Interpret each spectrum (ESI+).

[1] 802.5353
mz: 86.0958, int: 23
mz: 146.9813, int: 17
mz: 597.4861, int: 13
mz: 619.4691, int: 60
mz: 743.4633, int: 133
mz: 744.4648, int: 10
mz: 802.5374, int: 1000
Ion C44H78NNaO8P+, likely [M+Na]+ of C44H78NO8P; structure open. tR 874 s.
Annotated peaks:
m/z 802.5374 C44H78NNaO8P+ precursor
m/z 743.4633 C41H69NaO8P+
m/z 146.9813 C2H5NaO4P+
m/z 86.0958 C5H12N+

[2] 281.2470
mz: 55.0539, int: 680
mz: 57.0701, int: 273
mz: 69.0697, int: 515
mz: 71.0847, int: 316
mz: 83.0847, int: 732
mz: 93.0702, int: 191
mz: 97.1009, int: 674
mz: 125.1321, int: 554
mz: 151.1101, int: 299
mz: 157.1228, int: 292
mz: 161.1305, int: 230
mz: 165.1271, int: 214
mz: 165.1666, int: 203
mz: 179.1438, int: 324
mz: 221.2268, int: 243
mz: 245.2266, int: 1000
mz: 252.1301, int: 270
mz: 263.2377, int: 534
The ion is C18H33O2+. Class: Fatty Acyls. tR 776 s.
Annotated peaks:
m/z 263.2377 C18H31O+
m/z 245.2266 C18H29+
m/z 221.2268 C16H29+
m/z 165.1271 C11H17O+
m/z 157.1228 C9H17O2+
m/z 125.1321 C9H17+
m/z 97.1009 C7H13+
m/z 93.0702 C7H9+
m/z 83.0847 C6H11+
m/z 71.0847 C5H11+
m/z 69.0697 C5H9+
m/z 57.0701 C4H9+
m/z 55.0539 C4H7+

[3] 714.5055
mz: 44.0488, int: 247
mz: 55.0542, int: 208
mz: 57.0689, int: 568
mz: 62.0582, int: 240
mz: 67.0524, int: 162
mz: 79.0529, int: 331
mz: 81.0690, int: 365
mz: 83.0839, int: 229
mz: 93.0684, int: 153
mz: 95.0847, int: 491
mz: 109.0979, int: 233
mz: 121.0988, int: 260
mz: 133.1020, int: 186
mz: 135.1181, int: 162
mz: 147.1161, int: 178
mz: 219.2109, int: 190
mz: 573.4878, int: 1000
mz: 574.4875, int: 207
phosphatidylethanolamine; PE 34:3; C39H72NO8P; [M+H]+. Only the total of carbons and double bonds is known. tR 887 s.
Annotated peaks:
m/z 573.4878 C37H65O4+
m/z 219.2109 C16H27+
m/z 147.1161 C11H15+
m/z 95.0847 C7H11+
m/z 81.0690 C6H9+
m/z 57.0689 C4H9+
m/z 55.0542 C4H7+
m/z 44.0488 C2H6N+

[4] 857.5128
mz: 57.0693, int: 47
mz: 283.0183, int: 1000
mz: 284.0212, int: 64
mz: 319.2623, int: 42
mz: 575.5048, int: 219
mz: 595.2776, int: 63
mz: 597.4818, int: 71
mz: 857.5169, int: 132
Ion C43H79NaO13P+, likely [M+Na]+ of C43H79O13P; structure open. tR 871 s.
Annotated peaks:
m/z 857.5169 C43H79NaO13P+ precursor
m/z 575.5048 C37H67O4+
m/z 319.2623 C21H35O2+
m/z 283.0183 C6H13NaO9P+
m/z 57.0693 C4H9+

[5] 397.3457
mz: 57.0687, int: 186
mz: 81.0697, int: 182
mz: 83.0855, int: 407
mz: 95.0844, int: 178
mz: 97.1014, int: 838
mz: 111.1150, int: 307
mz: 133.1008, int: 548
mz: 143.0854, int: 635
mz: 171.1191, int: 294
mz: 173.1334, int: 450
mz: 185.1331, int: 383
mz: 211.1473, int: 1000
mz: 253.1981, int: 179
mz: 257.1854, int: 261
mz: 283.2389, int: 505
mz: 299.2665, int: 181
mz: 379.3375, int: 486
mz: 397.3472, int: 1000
The ion is C28H45O+. Class: Steroids and steroid derivatives. tR 852 s.
Structure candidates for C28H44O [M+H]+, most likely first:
Ergosterol, CC(C)C(C)C=CC(C)C1CCC2C3=CC=C4CC(O)CCC4(C)C3CCC21C: 22%
Lichesterol, CC(C)C(C)C=CC(C)C1CCC2C3=C(CCC21C)C1(C)CCC(O)CC1=CC3: 10%
CC(C)C(C)C=CC(C)C1CCC2C3=CC=C4CCCC(O)C4(C)C3CCC21C: 10%
CC(C)C(C)C=CC(C)C1CCC2C3=C(CCC21C)C1(C)C(=CC3)CCCC1O: 8%
C=C(CCC(C)C1CCC2C3=C(CCC21C)C1(C)CCC(O)CC1=CC3)C(C)C: 4%
not listed: 46%
Annotated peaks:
m/z 397.3472 C28H45O+ precursor
m/z 211.1473 C16H19+
m/z 185.1331 C14H17+
m/z 143.0854 C11H11+
m/z 133.1008 C10H13+
m/z 97.1014 C7H13+
m/z 95.0844 C7H11+
m/z 83.0855 C6H11+
m/z 81.0697 C6H9+
m/z 57.0687 C4H9+

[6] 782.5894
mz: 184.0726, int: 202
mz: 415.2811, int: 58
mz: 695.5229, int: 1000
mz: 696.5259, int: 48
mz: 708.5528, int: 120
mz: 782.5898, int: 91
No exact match. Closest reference: DGTS 36:6 ([M+H]+ 756.5773), shifted by +26.0157 (+C2H2). 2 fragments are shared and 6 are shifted. So [M+H]+ of C48H79NO7. The scaffold is a hypothesis. tR 889 s.
Annotated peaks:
m/z 782.5898 C48H80NO7+ precursor
m/z 708.5528 C45H74NO5+
m/z 695.5229 C44H71O6+
m/z 415.2811 C26H39O4+

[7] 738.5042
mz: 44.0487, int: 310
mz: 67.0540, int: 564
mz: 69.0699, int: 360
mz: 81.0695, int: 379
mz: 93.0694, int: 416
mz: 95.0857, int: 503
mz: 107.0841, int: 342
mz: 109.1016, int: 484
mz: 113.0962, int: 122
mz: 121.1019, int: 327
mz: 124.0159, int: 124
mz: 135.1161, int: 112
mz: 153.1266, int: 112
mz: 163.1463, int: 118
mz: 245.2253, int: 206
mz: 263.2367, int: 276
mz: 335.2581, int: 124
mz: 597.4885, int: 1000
Lipid: PE 36:5 (C41H72NO8P, [M+H]+). Only the total of carbons and double bonds is known. tR 873 s.
Annotated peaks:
m/z 597.4885 C39H65O4+
m/z 335.2581 C21H35O3+
m/z 263.2367 C18H31O+
m/z 245.2253 C18H29+
m/z 153.1266 C10H17O+
m/z 135.1161 C10H15+
m/z 124.0159 C2H7NO3P+
m/z 121.1019 C9H13+
m/z 113.0962 C7H13O+
m/z 109.1016 C8H13+
m/z 95.0857 C7H11+
m/z 93.0694 C7H9+
m/z 81.0695 C6H9+
m/z 69.0699 C5H9+
m/z 67.0540 C5H7+
m/z 44.0487 C2H6N+

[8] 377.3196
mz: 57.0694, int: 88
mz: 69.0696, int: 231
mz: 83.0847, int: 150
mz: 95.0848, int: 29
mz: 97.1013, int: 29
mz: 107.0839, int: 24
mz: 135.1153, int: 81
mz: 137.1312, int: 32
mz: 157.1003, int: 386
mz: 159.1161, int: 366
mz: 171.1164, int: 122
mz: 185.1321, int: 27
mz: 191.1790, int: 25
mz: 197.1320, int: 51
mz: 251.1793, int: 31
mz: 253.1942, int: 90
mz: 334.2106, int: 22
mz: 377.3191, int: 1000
The ion is C28H41+. tR 840 s.
Structure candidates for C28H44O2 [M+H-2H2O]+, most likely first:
CC1=C(C=CC2=CCCC3(C)C2CCC3C(C)C=CC(C)C(C)C)CC(O)CC1O: 6%
CC(C)C(C)C=CC(C)C1CCC2C3=C(CCC21C)C1(C)CCC(O)CC1(O)C=C3 (in silico): 5%
not listed: 89%
Annotated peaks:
m/z 377.3191 C28H41+ precursor
m/z 253.1942 C19H25+
m/z 251.1793 C19H23+
m/z 197.1320 C15H17+
m/z 191.1790 C14H23+
m/z 185.1321 C14H17+
m/z 171.1164 C13H15+
m/z 159.1161 C12H15+
m/z 157.1003 C12H13+
m/z 137.1312 C10H17+
m/z 97.1013 C7H13+
m/z 95.0848 C7H11+
m/z 83.0847 C6H11+
m/z 69.0696 C5H9+
m/z 57.0694 C4H9+

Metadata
Sample origin: Aspergillus section Flavi
Instrument: Agilent Quadrupole Time-of-Flight LC/MS
Time: 7 days
Material: agar culture plugs
Extract: isopropanol:ethyl acetate (1:3) with 1% formic acid
Medium: Czapek yeast agar (CYA)
Dataset: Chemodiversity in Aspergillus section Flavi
